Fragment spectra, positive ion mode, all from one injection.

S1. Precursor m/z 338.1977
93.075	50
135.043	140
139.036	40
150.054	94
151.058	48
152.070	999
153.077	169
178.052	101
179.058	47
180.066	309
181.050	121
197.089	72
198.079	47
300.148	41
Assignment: Neutral formula C18H27NO5 ([M+H]+); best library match DOPA-C9:0, SMILES CCCCCCCCC(=O)NC(Cc1ccc(O)c(O)c1)C(=O)O. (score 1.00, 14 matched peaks). Eluted at 5.5 min.

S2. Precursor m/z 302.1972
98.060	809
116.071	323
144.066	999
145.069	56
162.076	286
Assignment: C15H27NO5, seen as [M+H]+. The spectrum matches aminoadipic-acid-C9:0, CCCCCCCCC(=O)NC(CCCC(=O)O)C(=O)O (MSI level 2). Eluted at 5.3 min.

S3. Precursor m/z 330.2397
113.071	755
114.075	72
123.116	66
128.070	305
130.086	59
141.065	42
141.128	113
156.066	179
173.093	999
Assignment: Likely formula C16H31N3O4 ([M+H]+, ion C16H32N3O4+). (p = 0.93). Eluted at 5.4 min.

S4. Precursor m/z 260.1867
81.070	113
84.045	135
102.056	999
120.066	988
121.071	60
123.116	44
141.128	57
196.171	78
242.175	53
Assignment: Main product ions: 120.066 C4H10NO3+, 102.056 C4H8NO2+, 84.045 C4H6NO+. The ion is C13H26NO4+. (p = 1.00). Eluted at 5.3 min.

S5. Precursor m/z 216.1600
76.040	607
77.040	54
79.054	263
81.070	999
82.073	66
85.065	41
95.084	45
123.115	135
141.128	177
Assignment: Putatively N-Nonanoylglycine (C11H21NO3, [M+H]+): CCCCCCCCC(=O)NCC(=O)O. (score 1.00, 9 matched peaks). Eluted at 5.4 min.

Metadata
Acquired on: maXis
Run type: standard
Method: LC-MS/MS positive mode, maXis Q-ToF
Material: synthetic N-acyl amide mixture from C9:0 fatty acid
Study: Synthetic mixtures of acyl amides
MassIVE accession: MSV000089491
